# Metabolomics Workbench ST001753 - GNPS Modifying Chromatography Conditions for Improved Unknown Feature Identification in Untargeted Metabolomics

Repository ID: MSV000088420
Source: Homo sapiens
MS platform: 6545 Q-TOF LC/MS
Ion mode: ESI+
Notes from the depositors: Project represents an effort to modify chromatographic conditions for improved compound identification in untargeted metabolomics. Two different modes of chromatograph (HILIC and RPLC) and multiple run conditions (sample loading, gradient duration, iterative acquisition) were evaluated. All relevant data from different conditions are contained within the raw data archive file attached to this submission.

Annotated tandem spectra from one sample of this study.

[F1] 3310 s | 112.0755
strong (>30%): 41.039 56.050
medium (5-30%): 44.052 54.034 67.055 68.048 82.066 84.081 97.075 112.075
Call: C6H10NO+; most likely C6H9NO as [M+H]+. No structure assigned. (p = 0.94).
Peak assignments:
  41.039 C3H5+
  54.034 C3H4N+
  56.050 C3H6N+
  67.055 C5H7+
  68.048 C4H6N+
  82.066 C5H8N+
  84.081 C5H10N+
  112.075 C6H10NO+ (precursor)
Chance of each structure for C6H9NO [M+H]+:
  2,3,4,5-tetrahydropyridine-6-carbaldehyde, O=CC1=NCCCC1: 32%
  1,2,3,4-tetrahydropyridine-5-carbaldehyde, O=CC1=CNCCC1: 8%
  something else: 60%

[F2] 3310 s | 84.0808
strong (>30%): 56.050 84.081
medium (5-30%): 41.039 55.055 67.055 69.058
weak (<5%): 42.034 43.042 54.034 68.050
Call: C5H10N+; most likely C5H9N as [M+H]+. No structure assigned. (p = 0.79).
Peak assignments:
  41.039 C3H5+
  42.034 C2H4N+
  55.055 C4H7+
  56.050 C3H6N+
  67.055 C5H7+
  84.081 C5H10N+ (precursor)

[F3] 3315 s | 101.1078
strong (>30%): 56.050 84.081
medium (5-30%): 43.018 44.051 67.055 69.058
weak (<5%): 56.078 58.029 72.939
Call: C5H13N2+; most likely C5H12N2 as [M+H]+. No structure assigned. (p = 0.94).
Peak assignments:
  44.051 C2H6N+
  56.050 C3H6N+
  84.081 C5H10N+
Chance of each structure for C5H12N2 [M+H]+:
  piperidin-3-amine, NC1CCCNC1: 16%
  piperidin-4-amine, NC1CCNCC1: 12%
  NCC1CCCN1: 11%
  something else: 61%

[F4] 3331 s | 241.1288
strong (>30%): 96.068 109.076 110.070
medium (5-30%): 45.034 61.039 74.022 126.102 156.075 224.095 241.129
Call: [M+H]+ of C10H16N4O3: Anserine, Cn1cncc1CC(NC(=O)CCN)C(=O)O. Class: Carboxylic acids and derivatives. (p = 0.91).
Peak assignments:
  45.034 C2H5O+
  109.076 C6H9N2+
  110.070 C5H8N3+ histidine immonium
  126.102 C6H12N3+
  241.129 C10H17N4O3+ (precursor)
Chance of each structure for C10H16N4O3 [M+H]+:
  Anserine, Cn1cncc1CC(NC(=O)CCN)C(=O)O: 91%
  something else: 9%

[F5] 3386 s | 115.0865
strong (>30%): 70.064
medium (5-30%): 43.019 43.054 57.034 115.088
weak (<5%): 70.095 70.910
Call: Composition C5H11N2O+; not identified further. Class: Carboxylic acids and derivatives. (p = 1.00).
Peak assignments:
  43.019 C2H3O+
  43.054 C3H7+
  57.034 C3H5O+
  70.064 C4H8N+
  115.088 C5H11N2O+ (precursor)
Chance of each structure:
  3-aminopiperidin-2-one, NC1CCCNC1=O as [M+H]+: 29%
  Ornithine, NCCCC(N)C(=O)O as [M+H-H2O]+: 16%
  prolinamide, NC(=O)C1CCCN1 as [M+H]+: 4%
  something else: 51%

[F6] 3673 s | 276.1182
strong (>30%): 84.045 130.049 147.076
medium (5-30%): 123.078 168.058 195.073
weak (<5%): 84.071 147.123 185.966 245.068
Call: Composition C10H18N3O6+; not identified further. Class: Carboxylic acids and derivatives. (p = 1.00).
Peak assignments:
  84.045 C4H6NO+
  130.049 C5H8NO3+
  147.076 C5H11N2O3+

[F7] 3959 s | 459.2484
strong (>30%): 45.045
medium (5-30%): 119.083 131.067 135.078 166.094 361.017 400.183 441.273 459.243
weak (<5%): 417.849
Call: Unassigned.

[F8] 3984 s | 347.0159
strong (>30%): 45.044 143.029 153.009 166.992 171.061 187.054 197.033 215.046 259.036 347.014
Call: Unassigned.

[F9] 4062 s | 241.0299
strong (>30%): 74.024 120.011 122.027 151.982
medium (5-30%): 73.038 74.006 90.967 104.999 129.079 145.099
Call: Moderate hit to Cystine, NC(CSSCC(N)C(=O)O)C(=O)O; C6H12N2O4S2 as [M+H]+. The formula is firmer than the structure.
Peak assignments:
  74.006 C2H4NS+
  74.024 C2H4NO2+
  120.011 C3H6NO2S+
  122.027 C3H8NO2S+

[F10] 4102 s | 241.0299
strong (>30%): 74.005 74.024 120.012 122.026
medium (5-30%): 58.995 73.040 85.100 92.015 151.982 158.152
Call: Tentative: Cystine (C6H12N2O4S2, [M+H]+), C(N)(CSSCC(N)C(=O)O)C(=O)O, or a close isomer.
Peak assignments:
  74.005 C2H4NS+
  74.024 C2H4NO2+
  92.015 C2H6NOS+
  120.012 C3H6NO2S+
  122.026 C3H8NO2S+
  151.982 C3H6NO2S2+

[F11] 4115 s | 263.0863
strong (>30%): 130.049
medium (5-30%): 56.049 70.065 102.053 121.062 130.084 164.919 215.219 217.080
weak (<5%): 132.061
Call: C9H15N2O7+; most likely C9H14N2O7 as [M+H]+. No structure assigned. Class: Carboxylic acids and derivatives. (p = 0.93).
Peak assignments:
  56.049 C3H6N+
  70.065 C4H8N+
  121.062 C3H9N2O3+
  130.049 C5H8NO3+
  217.080 C8H13N2O5+
Chance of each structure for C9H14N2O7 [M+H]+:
  O=CN(CCN(CC(=O)O)CC(=O)O)CC(=O)O (in silico): 21%
  something else: 79%

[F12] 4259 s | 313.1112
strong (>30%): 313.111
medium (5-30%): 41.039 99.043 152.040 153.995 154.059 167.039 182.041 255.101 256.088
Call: Unknown.

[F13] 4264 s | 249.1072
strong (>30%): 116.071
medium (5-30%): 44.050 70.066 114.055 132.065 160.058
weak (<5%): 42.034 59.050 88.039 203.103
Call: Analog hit: EDTA | O=C(O)CN(CCN(CC(=O)O)CC(=O)O)CC(=O)O | [M+H]+ | delta -43.9898 | -CO2. Ion C9H17N2O6+, neutral C9H16N2O6. The link is tentative.
Peak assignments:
  44.050 C2H6N+
  70.066 C4H8N+
  88.039 C3H6NO2+
  114.055 C5H8NO2+
  116.071 C5H10NO2+
  132.065 C5H10NO3+
  203.103 C8H15N2O4+

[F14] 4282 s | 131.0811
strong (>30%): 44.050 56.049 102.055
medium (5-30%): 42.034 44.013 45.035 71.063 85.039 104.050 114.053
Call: C5H11N2O2+; most likely C5H10N2O2 as [M+H]+. No structure assigned. Class: Carboxylic acids and derivatives. (p = 0.94).
Peak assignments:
  42.034 C2H4N+
  44.013 CH2NO+
  44.050 C2H6N+
  45.035 C2H5O+
  56.049 C3H6N+
  85.039 C3H5N2O+
  102.055 C4H8NO2+
Chance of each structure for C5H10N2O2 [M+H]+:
  2-imidazolidin-1-ylacetic acid, O=C(O)CN1CCNC1: 27%
  something else: 73%

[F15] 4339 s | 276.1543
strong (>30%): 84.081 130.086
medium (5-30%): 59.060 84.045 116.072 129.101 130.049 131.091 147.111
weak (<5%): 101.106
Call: Level 3: C11H21N3O5 | [M+H]+ | C(CCCNC(=O)CCC(N)C(=O)O)C(N)C(=O)O or isomer. Compound class: Organic acids and derivatives / Carboxylic acids and derivatives.
Peak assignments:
  84.045 C4H6NO+
  84.081 C5H10N+
  129.101 C6H13N2O+
  130.049 C5H8NO3+
  130.086 C6H12NO2+

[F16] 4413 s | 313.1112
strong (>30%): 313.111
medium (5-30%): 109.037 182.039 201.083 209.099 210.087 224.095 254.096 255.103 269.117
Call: No confident match or formula.

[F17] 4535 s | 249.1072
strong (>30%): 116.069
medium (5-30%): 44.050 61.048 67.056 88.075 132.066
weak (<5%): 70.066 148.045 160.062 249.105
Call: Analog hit: EDTA | O=C(O)CN(CCN(CC(=O)O)CC(=O)O)CC(=O)O | [M+H]+ | delta -43.9898 | -CO2. Likely C9H16N2O6, observed as [M+H]+. The scaffold is a hypothesis.
Peak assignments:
  44.050 C2H6N+
  70.066 C4H8N+
  88.075 C4H10NO+
  116.069 C5H10NO2+
  132.066 C5H10NO3+
  249.105 C9H17N2O6+ (precursor)

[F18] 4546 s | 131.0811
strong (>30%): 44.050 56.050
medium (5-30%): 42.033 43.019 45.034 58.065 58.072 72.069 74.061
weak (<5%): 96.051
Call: C5H11N2O2+; most likely C5H10N2O2 as [M+H]+. No structure assigned. (p = 0.97).
Peak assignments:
  42.033 C2H4N+
  43.019 C2H3O+
  44.050 C2H6N+
  45.034 C2H5O+
  56.050 C3H6N+
  58.065 C3H8N+
  74.061 C3H8NO+
Chance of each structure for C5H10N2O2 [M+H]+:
  2-imidazolidin-1-ylacetic acid, O=C(O)CN1CCNC1: 28%
  something else: 72%

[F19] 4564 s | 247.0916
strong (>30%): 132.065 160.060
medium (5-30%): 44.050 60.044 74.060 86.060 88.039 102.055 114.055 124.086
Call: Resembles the [M+H]+ spectrum of EDTA (O=C(O)CN(CCN(CC(=O)O)CC(=O)O)CC(=O)O, m/z 293.0979); the precursor differs by -CH2O2. So [M+H]+ of C9H14N2O6. The link is tentative.
Peak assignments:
  60.044 C2H6NO+
  74.060 C3H8NO+
  86.060 C4H8NO+
  88.039 C3H6NO2+
  102.055 C4H8NO2+
  114.055 C5H8NO2+
  132.065 C5H10NO3+
  160.060 C6H10NO4+

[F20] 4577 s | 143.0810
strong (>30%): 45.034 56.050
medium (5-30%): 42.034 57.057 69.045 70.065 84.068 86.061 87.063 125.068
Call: Composition C6H11N2O2+; not identified further. (p = 1.00).
Peak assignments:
  42.034 C2H4N+
  45.034 C2H5O+
  56.050 C3H6N+
  69.045 C3H5N2+
  70.065 C4H8N+
  86.061 C4H8NO+

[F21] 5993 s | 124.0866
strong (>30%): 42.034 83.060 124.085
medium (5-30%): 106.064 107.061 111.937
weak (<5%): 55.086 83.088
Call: Unknown.

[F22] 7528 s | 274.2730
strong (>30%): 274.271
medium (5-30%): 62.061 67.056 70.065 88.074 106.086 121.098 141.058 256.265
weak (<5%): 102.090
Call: Tentative: Lauryldiethanolamine (C16H35NO2, [M+H]+), CCCCCCCCCCCCN(CCO)CCO, or a close isomer. Branching and double-bond position are not determined by this spectrum.
Peak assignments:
  62.061 C2H8NO+
  70.065 C4H8N+
  106.086 C4H12NO2+
  256.265 C16H34NO+
  274.271 C16H36NO2+ (precursor)

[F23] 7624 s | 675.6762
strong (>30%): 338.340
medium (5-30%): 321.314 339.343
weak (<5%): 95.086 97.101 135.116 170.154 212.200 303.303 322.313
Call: Composition C44H87N2O2+; not identified further. Class: Fatty Acyls. (p = 0.99).
Peak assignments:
  321.314 C22H41O+
  338.340 C22H44NO+

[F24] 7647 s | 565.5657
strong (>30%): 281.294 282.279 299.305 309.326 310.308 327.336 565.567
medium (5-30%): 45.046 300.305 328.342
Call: C36H73N2O2+; most likely C36H72N2O2 as [M+H]+. No structure assigned. (p = 0.96).
Peak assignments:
  281.294 C18H37N2+
  282.279 C18H36NO+
  299.305 C18H39N2O+
  309.326 C20H41N2+
  310.308 C20H40NO+
  327.336 C20H43N2O+
  565.567 C36H73N2O2+ (precursor)
Chance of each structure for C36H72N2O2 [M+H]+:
  N-[2-(hexadecanoylamino)ethyl]octadecanamide, CCCCCCCCCCCCCCCCCC(=O)NCCNC(=O)CCCCCCCCCCCCCCC: 55%
  something else: 45%

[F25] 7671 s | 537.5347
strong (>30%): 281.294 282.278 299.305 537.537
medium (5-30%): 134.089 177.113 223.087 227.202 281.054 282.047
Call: C34H69N2O2+; most likely C34H68N2O2 as [M+H]+. No structure assigned. Class: Fatty Acyls. (p = 0.95).
Peak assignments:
  227.202 C14H27O2+
  281.294 C18H37N2+
  282.278 C18H36NO+
  299.305 C18H39N2O+
  537.537 C34H69N2O2+ (precursor)
Chance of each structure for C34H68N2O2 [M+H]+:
  N-[2-(hexadecanoylamino)ethyl]hexadecanamide, CCCCCCCCCCCCCCCC(=O)NCCNC(=O)CCCCCCCCCCCCCCC: 46%
  2-hexyl-N-[2-(2-hexyldecanoylamino)ethyl]decanamide, CCCCCCCCC(CCCCCC)C(=O)NCCNC(=O)C(CCCCCC)CCCCCCCC: 3%
  something else: 51%

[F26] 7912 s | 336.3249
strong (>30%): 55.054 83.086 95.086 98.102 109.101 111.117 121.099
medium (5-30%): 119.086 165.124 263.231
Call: Composition C22H42NO+; not identified further. (p = 0.90).
Peak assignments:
  55.054 C4H7+
  83.086 C6H11+
  95.086 C7H11+
  109.101 C8H13+
  111.117 C8H15+
  119.086 C9H11+

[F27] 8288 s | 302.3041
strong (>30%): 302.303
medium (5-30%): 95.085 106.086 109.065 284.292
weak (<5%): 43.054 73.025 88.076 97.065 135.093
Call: Composition C18H40NO2+; not identified further. (p = 1.00).
Peak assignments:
  43.054 C3H7+
  95.085 C7H11+
  97.065 C6H9O+
  302.303 C18H40NO2+ (precursor)

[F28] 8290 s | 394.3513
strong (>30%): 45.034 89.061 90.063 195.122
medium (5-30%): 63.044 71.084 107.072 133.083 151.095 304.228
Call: Composition C21H48NO5+; not identified further. Class: Organooxygen compounds. (p = 1.00).
Peak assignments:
  45.034 C2H5O+
  63.044 C2H7O2+
  71.084 C5H11+
  195.122 C8H19O5+

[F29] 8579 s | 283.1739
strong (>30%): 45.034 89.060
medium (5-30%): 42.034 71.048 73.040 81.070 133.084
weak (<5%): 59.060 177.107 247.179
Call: Composition C12H27O7+; not identified further. Class: Organooxygen compounds. May be an in-source fragment. (p = 0.99).
Peak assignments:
  45.034 C2H5O+
  71.048 C4H7O+
  81.070 C6H9+
  89.060 C4H9O2+

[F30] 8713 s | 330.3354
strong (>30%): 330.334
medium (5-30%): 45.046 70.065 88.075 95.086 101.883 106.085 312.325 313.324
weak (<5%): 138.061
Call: Composition C20H44NO2+; not identified further. (p = 0.97).
Peak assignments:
  70.065 C4H8N+
  88.075 C4H10NO+
  95.086 C7H11+
  106.085 C4H12NO2+
  312.325 C20H42NO+
  330.334 C20H44NO2+ (precursor)
Chance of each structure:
  2-[hexadecyl(2-hydroxyethyl)amino]ethanol, CCCCCCCCCCCCCCCCN(CCO)CCO as [M+H]+: 37%
  eicosanoate, CCCCCCCCCCCCCCCCCCCC(=O)O as [M+NH4]+: 4%
  something else: 59%

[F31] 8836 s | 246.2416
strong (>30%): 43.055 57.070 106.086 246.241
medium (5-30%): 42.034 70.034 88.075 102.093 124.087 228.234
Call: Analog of Lauryldiethanolamine (CCCCCCCCCCCCN(CCO)CCO); mass difference -28.0313, -C2H4. Ion C14H32NO2+, neutral C14H31NO2. Treat the relationship as a lead only.
Peak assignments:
  42.034 C2H4N+
  43.055 C3H7+
  57.070 C4H9+
  88.075 C4H10NO+
  106.086 C4H12NO2+
  228.234 C14H30NO+
  246.241 C14H32NO2+ (precursor)
